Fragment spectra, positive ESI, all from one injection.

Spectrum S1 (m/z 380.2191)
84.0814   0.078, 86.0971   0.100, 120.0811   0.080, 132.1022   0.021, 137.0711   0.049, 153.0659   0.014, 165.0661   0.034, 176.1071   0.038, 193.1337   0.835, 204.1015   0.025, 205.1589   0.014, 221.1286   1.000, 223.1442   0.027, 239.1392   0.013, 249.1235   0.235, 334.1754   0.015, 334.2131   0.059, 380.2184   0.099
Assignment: The ion is C19H30N3O5+. Confidence 0.94. Retention time: 299 s.
Peaks: m/z 84.0814 C5H10N+ | m/z 86.0971 C5H12N+ | m/z 120.0811 C8H10N+ | m/z 137.0711 C7H9N2O+ | m/z 193.1337 C11H17N2O+ | m/z 221.1286 C12H17N2O2+ | m/z 249.1235 C13H17N2O3+ | m/z 334.2131 C18H28N3O3+ (CH2O2 lost) | m/z 380.2184 precursor

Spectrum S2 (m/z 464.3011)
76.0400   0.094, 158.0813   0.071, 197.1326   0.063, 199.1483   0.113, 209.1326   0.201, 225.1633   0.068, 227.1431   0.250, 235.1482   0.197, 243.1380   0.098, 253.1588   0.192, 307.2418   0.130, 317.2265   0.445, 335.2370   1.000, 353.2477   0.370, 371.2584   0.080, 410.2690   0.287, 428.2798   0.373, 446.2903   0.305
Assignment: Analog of glycocholic acid (CC(CCC(=O)NCC(=O)O)C1CCC2C3C(O)CC4CC(O)CCC4(C)C3CC(O)C12C); mass difference -2.0157, -H2. So [M+H]+ of C26H41NO6. Probably two fewer hydrogens (one more ring or double bond); the site is not known. The scaffold is a hypothesis. Retention time: 299 s.
Peaks: m/z 76.0400 C2H6NO2+ | m/z 158.0813 C7H12NO3+ | m/z 197.1326 C15H17+ | m/z 199.1483 C15H19+ | m/z 209.1326 C16H17+ | m/z 225.1633 C17H21+ | m/z 227.1431 C16H19O+ | m/z 235.1482 C18H19+ | m/z 253.1588 C18H21O+ | m/z 307.2418 C23H31+ | m/z 317.2265 C24H29+ | m/z 335.2370 C24H31O+ | m/z 353.2477 C24H33O2+ | m/z 410.2690 C26H36NO3+ (3 H2O lost) | m/z 428.2798 C26H38NO4+ (2 H2O lost) | m/z 446.2903 C26H40NO5+ (H2O lost)

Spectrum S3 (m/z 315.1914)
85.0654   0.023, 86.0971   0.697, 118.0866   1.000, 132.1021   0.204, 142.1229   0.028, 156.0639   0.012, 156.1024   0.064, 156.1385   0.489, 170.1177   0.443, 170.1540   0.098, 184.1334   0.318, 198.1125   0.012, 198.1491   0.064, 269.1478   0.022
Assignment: Ion C15H27N2O5+, likely [M+H]+ of C15H26N2O5; structure open. Confidence 0.98. Retention time: 301 s.
Peaks: m/z 86.0971 C5H12N+ | m/z 118.0866 C5H12NO2+ | m/z 132.1021 C6H14NO2+ | m/z 156.1024 C8H14NO2+ | m/z 156.1385 C9H18NO+ | m/z 170.1177 C9H16NO2+ | m/z 170.1540 C10H20NO+ | m/z 184.1334 C10H18NO2+ | m/z 198.1491 C11H20NO2+

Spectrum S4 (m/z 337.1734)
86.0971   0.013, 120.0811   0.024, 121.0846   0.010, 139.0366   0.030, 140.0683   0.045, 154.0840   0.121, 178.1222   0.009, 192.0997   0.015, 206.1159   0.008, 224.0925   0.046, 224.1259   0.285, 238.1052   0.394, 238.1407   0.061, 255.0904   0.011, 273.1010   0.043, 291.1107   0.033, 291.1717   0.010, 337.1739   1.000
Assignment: Ion C15H26N2NaO5+, likely [M+Na]+ of C15H26N2O5; structure open. Confidence 0.99. Retention time: 301 s.
Ranked candidates for C15H26N2O5 [M+Na]+: CC(C)C(=O)C(=O)NC(C(=O)NC(C(=O)O)C(C)C)C(C)C (in silico) 0.12 | other 0.88
Peaks: m/z 120.0811 C8H10N+ | m/z 139.0366 C5H8NaO3+ | m/z 140.0683 C5H11NNaO2+ | m/z 154.0840 C6H13NNaO2+ | m/z 224.0925 C11H14NO4+ | m/z 224.1259 C10H19NNaO3+ | m/z 238.1052 C10H17NNaO4+ (C5H9NO lost) | m/z 238.1407 C11H21NNaO3+ (C4H5NO2 lost) | m/z 337.1739 precursor

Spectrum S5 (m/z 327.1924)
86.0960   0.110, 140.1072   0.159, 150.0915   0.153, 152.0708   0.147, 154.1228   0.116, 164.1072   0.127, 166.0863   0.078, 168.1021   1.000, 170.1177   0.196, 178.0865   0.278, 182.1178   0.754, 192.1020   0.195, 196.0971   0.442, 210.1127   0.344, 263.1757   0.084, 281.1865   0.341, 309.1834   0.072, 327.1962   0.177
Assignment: Ion C16H27N2O5+, likely [M+H]+ of C16H26N2O5; structure open. Confidence 0.87. Retention time: 301 s.
Peaks: m/z 86.0960 C5H12N+ | m/z 140.1072 C8H14NO+ | m/z 150.0915 C9H12NO+ | m/z 152.0708 C8H10NO2+ | m/z 154.1228 C9H16NO+ | m/z 164.1072 C10H14NO+ | m/z 166.0863 C9H12NO2+ | m/z 168.1021 C9H14NO2+ | m/z 170.1177 C9H16NO2+ | m/z 178.0865 C10H12NO2+ | m/z 182.1178 C10H16NO2+ | m/z 192.1020 C11H14NO2+ | m/z 196.0971 C10H14NO3+ | m/z 210.1127 C11H16NO3+ | m/z 263.1757 C15H23N2O2+ (CH2O2 + H2O lost) | m/z 281.1865 C15H25N2O3+ (CH2O2 lost)

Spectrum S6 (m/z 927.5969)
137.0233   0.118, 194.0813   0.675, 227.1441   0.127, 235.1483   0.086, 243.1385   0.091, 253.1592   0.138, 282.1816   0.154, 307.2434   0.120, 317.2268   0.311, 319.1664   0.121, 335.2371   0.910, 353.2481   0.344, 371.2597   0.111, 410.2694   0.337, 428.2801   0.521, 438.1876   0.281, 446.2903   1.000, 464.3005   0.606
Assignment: The ion is C52H83N2O12+. Class: Steroids and steroid derivatives. Confidence 0.97. Retention time: 301 s.
Peaks: m/z 137.0233 C7H5O3+ | m/z 194.0813 C10H12NO3+ | m/z 227.1441 C16H19O+ | m/z 235.1483 C18H19+ | m/z 243.1385 C16H19O2+ | m/z 253.1592 C18H21O+ | m/z 282.1816 C16H26O4+• | m/z 307.2434 C23H31+ | m/z 317.2268 C24H29+ | m/z 319.1664 C17H23N2O4+ | m/z 335.2371 C24H31O+ | m/z 353.2481 C24H33O2+ | m/z 371.2597 C24H35O3+ | m/z 410.2694 C26H36NO3+ | m/z 428.2801 C26H38NO4+ | m/z 438.1876 C32H24NO+ | m/z 446.2903 C26H40NO5+ | m/z 464.3005 C26H42NO6+

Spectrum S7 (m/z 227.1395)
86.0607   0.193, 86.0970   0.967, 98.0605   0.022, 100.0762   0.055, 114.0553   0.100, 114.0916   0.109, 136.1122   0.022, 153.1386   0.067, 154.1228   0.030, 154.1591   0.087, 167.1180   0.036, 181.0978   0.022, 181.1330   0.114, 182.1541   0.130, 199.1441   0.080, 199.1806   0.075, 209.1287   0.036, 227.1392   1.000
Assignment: The ion is C11H19N2O3+. Confidence 1.00. Retention time: 302 s.
Peaks: m/z 86.0607 C4H8NO+ | m/z 86.0970 C5H12N+ | m/z 100.0762 C5H10NO+ | m/z 114.0553 C5H8NO2+ | m/z 114.0916 C6H12NO+ | m/z 153.1386 C9H17N2+ (C2H2O3 lost) | m/z 181.1330 C10H17N2O+ (CH2O2 lost) | m/z 199.1441 C10H19N2O2+ (CO lost) | m/z 227.1392 precursor

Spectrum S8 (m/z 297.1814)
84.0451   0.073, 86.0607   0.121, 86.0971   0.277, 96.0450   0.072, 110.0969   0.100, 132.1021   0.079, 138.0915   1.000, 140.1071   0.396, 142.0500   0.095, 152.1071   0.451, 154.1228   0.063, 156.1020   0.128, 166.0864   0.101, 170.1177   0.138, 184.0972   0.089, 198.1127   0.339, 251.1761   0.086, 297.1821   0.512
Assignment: The ion is C15H25N2O4+. Confidence 0.99. Retention time: 303 s.
Peaks: m/z 84.0451 C4H6NO+ | m/z 86.0607 C4H8NO+ | m/z 86.0971 C5H12N+ | m/z 96.0450 C5H6NO+ | m/z 110.0969 C7H12N+ | m/z 132.1021 C6H14NO2+ | m/z 138.0915 C8H12NO+ | m/z 140.1071 C8H14NO+ | m/z 142.0500 C6H8NO3+ | m/z 152.1071 C9H14NO+ | m/z 154.1228 C9H16NO+ | m/z 156.1020 C8H14NO2+ | m/z 166.0864 C9H12NO2+ | m/z 170.1177 C9H16NO2+ | m/z 184.0972 C9H14NO3+ | m/z 198.1127 C10H16NO3+ (C5H9NO lost) | m/z 251.1761 C14H23N2O2+ (CH2O2 lost) | m/z 297.1821 precursor

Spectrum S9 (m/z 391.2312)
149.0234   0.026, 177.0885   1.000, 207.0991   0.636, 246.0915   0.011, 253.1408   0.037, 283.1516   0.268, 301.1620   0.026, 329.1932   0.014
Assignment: Level 2: Hexa(methoxymethyl)melamine | C15H30N6O6 | [M+H]+ | c1(N(COC)COC)nc(N(COC)COC)nc(N(COC)COC)n1. Retention time: 303 s.
Peaks: m/z 177.0885 C7H9N6+ | m/z 207.0991 C8H11N6O+ | m/z 253.1408 C9H21N2O6+ | m/z 301.1620 C11H21N6O4+ (C4H10O2 lost) | m/z 329.1932 C13H25N6O4+ (C2H6O2 lost)

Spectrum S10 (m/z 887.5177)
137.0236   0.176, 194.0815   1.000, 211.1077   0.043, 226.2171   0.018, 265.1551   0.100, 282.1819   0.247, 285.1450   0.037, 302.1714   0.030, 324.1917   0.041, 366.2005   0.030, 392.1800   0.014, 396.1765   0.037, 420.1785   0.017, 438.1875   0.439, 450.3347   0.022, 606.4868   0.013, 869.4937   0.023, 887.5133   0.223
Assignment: Unknown. Retention time: 304 s.

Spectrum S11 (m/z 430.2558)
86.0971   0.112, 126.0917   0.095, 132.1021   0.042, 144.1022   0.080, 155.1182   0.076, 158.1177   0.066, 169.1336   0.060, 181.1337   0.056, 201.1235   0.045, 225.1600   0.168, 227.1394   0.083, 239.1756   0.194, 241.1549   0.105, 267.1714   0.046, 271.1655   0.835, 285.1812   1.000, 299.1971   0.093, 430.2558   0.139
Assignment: Ion C20H36N3O7+, likely [M+H]+ of C20H35N3O7; structure open. Confidence 0.97. Retention time: 305 s.
Peaks: m/z 86.0971 C5H12N+ | m/z 126.0917 C7H12NO+ | m/z 132.1021 C6H14NO2+ | m/z 144.1022 C7H14NO2+ | m/z 155.1182 C8H15N2O+ | m/z 158.1177 C8H16NO2+ | m/z 169.1336 C9H17N2O+ | m/z 181.1337 C10H17N2O+ | m/z 201.1235 C9H17N2O3+ | m/z 225.1600 C12H21N2O2+ | m/z 227.1394 C11H19N2O3+ | m/z 239.1756 C13H23N2O2+ | m/z 241.1549 C12H21N2O3+ | m/z 267.1714 C14H23N2O3+ | m/z 271.1655 C13H23N2O4+ | m/z 285.1812 C14H25N2O4+ | m/z 299.1971 C15H27N2O4+ | m/z 430.2558 precursor

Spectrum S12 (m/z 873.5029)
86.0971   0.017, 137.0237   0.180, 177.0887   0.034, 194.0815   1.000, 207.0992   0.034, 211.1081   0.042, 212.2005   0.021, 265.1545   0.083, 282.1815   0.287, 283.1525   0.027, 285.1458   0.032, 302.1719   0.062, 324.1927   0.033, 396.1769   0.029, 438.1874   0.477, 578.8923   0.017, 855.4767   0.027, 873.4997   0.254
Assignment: Unassigned. Retention time: 305 s.

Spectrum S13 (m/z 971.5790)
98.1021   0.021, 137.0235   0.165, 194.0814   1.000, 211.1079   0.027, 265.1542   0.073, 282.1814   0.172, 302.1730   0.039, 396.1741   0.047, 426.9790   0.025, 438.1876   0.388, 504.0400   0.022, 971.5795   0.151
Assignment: No confident match or formula. Retention time: 306 s.

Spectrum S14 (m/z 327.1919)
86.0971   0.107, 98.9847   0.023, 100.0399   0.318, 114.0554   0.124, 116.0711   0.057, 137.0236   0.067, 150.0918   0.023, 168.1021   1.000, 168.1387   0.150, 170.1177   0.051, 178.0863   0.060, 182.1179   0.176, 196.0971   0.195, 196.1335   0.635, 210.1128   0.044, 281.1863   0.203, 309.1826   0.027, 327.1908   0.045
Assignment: Ion C16H27N2O5+, likely [M+H]+ of C16H26N2O5; structure open. Confidence 0.88. Retention time: 306 s.
Peaks: m/z 86.0971 C5H12N+ | m/z 100.0399 C4H6NO2+ | m/z 114.0554 C5H8NO2+ | m/z 116.0711 C5H10NO2+ | m/z 137.0236 C7H5O3+ | m/z 168.1021 C9H14NO2+ | m/z 168.1387 C10H18NO+ | m/z 170.1177 C9H16NO2+ | m/z 178.0863 C10H12NO2+ | m/z 182.1179 C10H16NO2+ | m/z 196.0971 C10H14NO3+ | m/z 196.1335 C11H18NO2+ | m/z 210.1128 C11H16NO3+ | m/z 281.1863 C15H25N2O3+ (CH2O2 lost) | m/z 327.1908 precursor

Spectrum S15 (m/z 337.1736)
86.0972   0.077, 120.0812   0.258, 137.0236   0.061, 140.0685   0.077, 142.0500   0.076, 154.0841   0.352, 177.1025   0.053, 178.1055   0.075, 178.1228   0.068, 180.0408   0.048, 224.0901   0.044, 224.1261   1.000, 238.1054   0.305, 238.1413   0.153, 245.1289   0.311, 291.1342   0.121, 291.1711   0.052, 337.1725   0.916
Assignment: Ion C15H26N2NaO5+, likely [M+Na]+ of C15H26N2O5; structure open. Confidence 0.90. Retention time: 306 s.
Ranked candidates for C15H26N2O5 [M+Na]+: CC(C)C(=O)C(=O)NC(C(=O)NC(C(=O)O)C(C)C)C(C)C (in silico) 0.12 | other 0.88
Peaks: m/z 86.0972 C5H12N+ | m/z 120.0812 C8H10N+ | m/z 137.0236 C7H5O3+ | m/z 140.0685 C5H11NNaO2+ | m/z 142.0500 C6H8NO3+ | m/z 154.0841 C6H13NNaO2+ | m/z 177.1025 C10H13N2O+ | m/z 178.1228 C11H16NO+ | m/z 224.0901 C9H15NNaO4+ | m/z 224.1261 C10H19NNaO3+ | m/z 238.1054 C10H17NNaO4+ (C5H9NO lost) | m/z 238.1413 C11H21NNaO3+ (C4H5NO2 lost) | m/z 245.1289 C14H17N2O2+ (CH9NaO3 lost) | m/z 337.1725 precursor

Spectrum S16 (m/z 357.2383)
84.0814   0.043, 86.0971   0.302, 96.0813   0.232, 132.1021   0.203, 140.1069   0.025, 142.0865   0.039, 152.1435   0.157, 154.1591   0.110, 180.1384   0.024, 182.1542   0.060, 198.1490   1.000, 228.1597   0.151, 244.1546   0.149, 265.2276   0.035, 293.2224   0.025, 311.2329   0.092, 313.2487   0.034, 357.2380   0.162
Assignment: Ion C18H33N2O5+, likely [M+H]+ of C18H32N2O5; structure open. Confidence 0.98. Retention time: 307 s.
Peaks: m/z 84.0814 C5H10N+ | m/z 86.0971 C5H12N+ | m/z 96.0813 C6H10N+ | m/z 132.1021 C6H14NO2+ | m/z 152.1435 C10H18N+ | m/z 154.1591 C10H20N+ | m/z 182.1542 C11H20NO+ | m/z 198.1490 C11H20NO2+ | m/z 228.1597 C12H22NO3+ | m/z 244.1546 C12H22NO4+ | m/z 311.2329 C17H31N2O3+ (CH2O2 lost) | m/z 357.2380 precursor

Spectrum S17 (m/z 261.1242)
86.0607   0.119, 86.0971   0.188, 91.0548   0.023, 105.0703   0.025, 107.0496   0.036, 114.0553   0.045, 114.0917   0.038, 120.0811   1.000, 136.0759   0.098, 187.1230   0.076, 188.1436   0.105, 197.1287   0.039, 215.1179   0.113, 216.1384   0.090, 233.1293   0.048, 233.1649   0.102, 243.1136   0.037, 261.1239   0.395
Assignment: Ion C14H17N2O3+, likely [M+H]+ of C14H16N2O3; structure open. Class: Carboxylic acids and derivatives. Confidence 0.96. Retention time: 307 s.
Ranked candidates for C14H16N2O3 [M+H]+: cyclo(Phe-4-Hyp), O=C1C(Cc2ccccc2)N=C(O)C2CC(O)CN12 0.26 | cyclo(-L-Phe-D-6-Hyp), O=C1C(Cc2ccccc2)N=C(O)C2(O)CCCN12 0.10 | 3S-hydroxylcyclo(S-Pro-S-Phe), O=C1NC(Cc2ccccc2)C(=O)N2C(O)CCC12 0.04 | other 0.60
Peaks: m/z 86.0607 C4H8NO+ | m/z 86.0971 C5H12N+ | m/z 114.0553 C5H8NO2+ | m/z 120.0811 C8H10N+ | m/z 136.0759 C8H10NO+ | m/z 187.1230 C12H15N2+ (C2H2O3 lost) | m/z 215.1179 C13H15N2O+ (CH2O2 lost) | m/z 233.1293 C13H17N2O2+ (CO lost) | m/z 261.1239 precursor

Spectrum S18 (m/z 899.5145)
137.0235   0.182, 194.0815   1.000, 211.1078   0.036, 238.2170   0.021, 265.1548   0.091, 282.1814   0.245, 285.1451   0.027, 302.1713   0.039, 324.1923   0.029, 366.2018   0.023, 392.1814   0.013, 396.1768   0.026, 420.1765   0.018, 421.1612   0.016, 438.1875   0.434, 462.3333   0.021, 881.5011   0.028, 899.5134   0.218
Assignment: No annotation. Retention time: 307 s.

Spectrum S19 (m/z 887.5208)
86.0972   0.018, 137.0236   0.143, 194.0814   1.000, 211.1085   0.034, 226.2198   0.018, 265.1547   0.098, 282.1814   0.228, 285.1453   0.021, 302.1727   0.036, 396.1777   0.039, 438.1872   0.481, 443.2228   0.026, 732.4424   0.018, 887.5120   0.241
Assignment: Unknown. Retention time: 307 s.

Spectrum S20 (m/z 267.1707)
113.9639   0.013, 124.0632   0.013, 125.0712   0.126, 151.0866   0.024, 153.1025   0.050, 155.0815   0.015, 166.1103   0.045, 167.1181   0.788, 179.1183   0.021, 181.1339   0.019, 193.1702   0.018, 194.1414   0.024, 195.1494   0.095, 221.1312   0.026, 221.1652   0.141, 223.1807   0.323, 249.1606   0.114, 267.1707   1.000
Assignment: The ion is C14H23N2O3+. Confidence 0.99. Retention time: 307 s.
Peaks: m/z 125.0712 C6H9N2O+ | m/z 153.1025 C8H13N2O+ | m/z 167.1181 C9H15N2O+ | m/z 195.1494 C11H19N2O+ (C3H4O2 lost) | m/z 221.1652 C13H21N2O+ (CH2O2 lost) | m/z 223.1807 C13H23N2O+ (CO2 lost) | m/z 249.1606 C14H21N2O2+ (H2O lost) | m/z 267.1707 precursor

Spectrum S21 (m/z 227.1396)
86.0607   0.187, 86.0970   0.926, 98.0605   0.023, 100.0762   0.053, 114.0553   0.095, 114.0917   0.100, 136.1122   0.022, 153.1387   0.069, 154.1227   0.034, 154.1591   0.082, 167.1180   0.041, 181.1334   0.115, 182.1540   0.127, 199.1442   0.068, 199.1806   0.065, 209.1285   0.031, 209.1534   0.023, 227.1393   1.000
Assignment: The ion is C11H19N2O3+. Confidence 1.00. Retention time: 308 s.
Peaks: m/z 86.0607 C4H8NO+ | m/z 86.0970 C5H12N+ | m/z 100.0762 C5H10NO+ | m/z 114.0553 C5H8NO2+ | m/z 114.0917 C6H12NO+ | m/z 153.1387 C9H17N2+ (C2H2O3 lost) | m/z 167.1180 C9H15N2O+ (C2H4O2 lost) | m/z 181.1334 C10H17N2O+ (CH2O2 lost) | m/z 199.1442 C10H19N2O2+ (CO lost) | m/z 227.1393 precursor

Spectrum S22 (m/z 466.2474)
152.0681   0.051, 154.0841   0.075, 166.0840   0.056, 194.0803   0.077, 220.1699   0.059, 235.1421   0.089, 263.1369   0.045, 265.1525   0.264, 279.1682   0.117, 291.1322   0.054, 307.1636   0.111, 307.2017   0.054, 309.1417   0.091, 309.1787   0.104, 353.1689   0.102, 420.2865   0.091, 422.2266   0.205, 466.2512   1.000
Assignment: No confident match or formula. Retention time: 308 s.

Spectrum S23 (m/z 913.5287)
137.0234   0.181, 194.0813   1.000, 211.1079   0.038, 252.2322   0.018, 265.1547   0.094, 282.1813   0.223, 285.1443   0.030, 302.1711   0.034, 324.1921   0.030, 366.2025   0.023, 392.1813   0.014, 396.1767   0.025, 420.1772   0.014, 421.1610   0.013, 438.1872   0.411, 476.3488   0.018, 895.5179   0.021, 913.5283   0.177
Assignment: Unknown. Retention time: 309 s.

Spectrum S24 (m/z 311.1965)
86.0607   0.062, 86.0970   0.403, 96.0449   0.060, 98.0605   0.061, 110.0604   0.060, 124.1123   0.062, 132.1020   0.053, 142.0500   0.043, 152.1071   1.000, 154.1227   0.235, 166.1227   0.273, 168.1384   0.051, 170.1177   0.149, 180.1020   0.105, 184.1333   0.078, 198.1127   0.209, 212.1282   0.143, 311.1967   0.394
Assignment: The ion is C16H27N2O4+. Class: Carboxylic acids and derivatives. Confidence 0.98. Retention time: 310 s.
Peaks: m/z 86.0607 C4H8NO+ | m/z 86.0970 C5H12N+ | m/z 96.0449 C5H6NO+ | m/z 98.0605 C5H8NO+ | m/z 110.0604 C6H8NO+ | m/z 124.1123 C8H14N+ | m/z 132.1020 C6H14NO2+ | m/z 142.0500 C6H8NO3+ | m/z 152.1071 C9H14NO+ | m/z 154.1227 C9H16NO+ | m/z 166.1227 C10H16NO+ | m/z 168.1384 C10H18NO+ | m/z 170.1177 C9H16NO2+ | m/z 180.1020 C10H14NO2+ | m/z 184.1333 C10H18NO2+ | m/z 198.1127 C10H16NO3+ | m/z 212.1282 C11H18NO3+ (C5H9NO lost) | m/z 311.1967 precursor

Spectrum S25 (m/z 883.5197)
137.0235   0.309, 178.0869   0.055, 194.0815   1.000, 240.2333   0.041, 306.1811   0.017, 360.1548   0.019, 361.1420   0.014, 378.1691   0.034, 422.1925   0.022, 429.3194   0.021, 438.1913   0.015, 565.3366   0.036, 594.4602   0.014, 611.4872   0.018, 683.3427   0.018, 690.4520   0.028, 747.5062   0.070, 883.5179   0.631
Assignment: Not annotated. Retention time: 311 s.

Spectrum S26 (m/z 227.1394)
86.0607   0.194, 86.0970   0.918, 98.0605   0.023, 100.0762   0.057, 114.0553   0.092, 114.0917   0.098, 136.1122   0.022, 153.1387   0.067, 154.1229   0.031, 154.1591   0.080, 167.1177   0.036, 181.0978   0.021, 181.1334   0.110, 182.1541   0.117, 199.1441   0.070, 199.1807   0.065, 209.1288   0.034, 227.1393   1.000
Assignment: Ion C11H19N2O3+, likely [M+H]+ of C11H18N2O3; structure open. Confidence 0.86. Retention time: 314 s.
Ranked candidates for C11H18N2O3 [M+H]+: cyclo(L-Leu-L-4-Hyp), CC(C)CC1NC(=O)C2CC(O)CN2C1=O 0.15 | CC(C)CC1NC(=O)C2C(O)CCN2C1=O 0.11 | CCC(C)C1NC(=O)C2CC(O)CN2C1=O 0.06 | CCC(C)C1NC(=O)C2C(O)CCN2C1=O 0.04 | CC(C)CC1N=C(O)C2CCC(O)N2C1=O 0.03 | other 0.61
Peaks: m/z 86.0607 C4H8NO+ | m/z 86.0970 C5H12N+ | m/z 100.0762 C5H10NO+ | m/z 114.0553 C5H8NO2+ | m/z 114.0917 C6H12NO+ | m/z 153.1387 C9H17N2+ (C2H2O3 lost) | m/z 181.1334 C10H17N2O+ (CH2O2 lost) | m/z 199.1441 C10H19N2O2+ (CO lost) | m/z 227.1393 precursor

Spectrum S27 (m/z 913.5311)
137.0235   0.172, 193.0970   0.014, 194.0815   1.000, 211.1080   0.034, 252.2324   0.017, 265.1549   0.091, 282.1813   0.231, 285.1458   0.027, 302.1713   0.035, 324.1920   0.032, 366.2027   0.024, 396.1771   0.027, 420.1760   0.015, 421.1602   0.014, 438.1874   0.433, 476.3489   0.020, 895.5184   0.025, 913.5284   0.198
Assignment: Unknown. Retention time: 314 s.

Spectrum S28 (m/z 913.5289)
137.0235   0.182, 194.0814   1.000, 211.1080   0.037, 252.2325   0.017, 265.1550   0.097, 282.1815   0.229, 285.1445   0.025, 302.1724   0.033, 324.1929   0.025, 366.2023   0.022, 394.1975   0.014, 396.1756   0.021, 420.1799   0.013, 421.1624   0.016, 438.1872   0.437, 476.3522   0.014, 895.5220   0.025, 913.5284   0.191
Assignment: Unknown. Retention time: 315 s.

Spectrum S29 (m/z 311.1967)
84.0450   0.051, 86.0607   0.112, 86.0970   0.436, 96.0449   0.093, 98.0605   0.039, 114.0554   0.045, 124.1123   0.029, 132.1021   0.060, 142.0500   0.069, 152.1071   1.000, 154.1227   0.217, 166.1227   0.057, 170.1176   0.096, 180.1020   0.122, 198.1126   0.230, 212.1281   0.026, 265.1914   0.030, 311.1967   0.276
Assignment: The ion is C16H27N2O4+. Confidence 0.98. Retention time: 316 s.
Peaks: m/z 84.0450 C4H6NO+ | m/z 86.0607 C4H8NO+ | m/z 86.0970 C5H12N+ | m/z 96.0449 C5H6NO+ | m/z 114.0554 C5H8NO2+ | m/z 132.1021 C6H14NO2+ | m/z 142.0500 C6H8NO3+ | m/z 152.1071 C9H14NO+ | m/z 154.1227 C9H16NO+ | m/z 166.1227 C10H16NO+ | m/z 170.1176 C9H16NO2+ | m/z 180.1020 C10H14NO2+ | m/z 198.1126 C10H16NO3+ | m/z 311.1967 precursor

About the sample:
Species: Alteromonas
MS platform: Q Exactive
Genotype: wild type
Extract: PPL SPE, acidified to pH 2
Medium: iron-free medium
Project: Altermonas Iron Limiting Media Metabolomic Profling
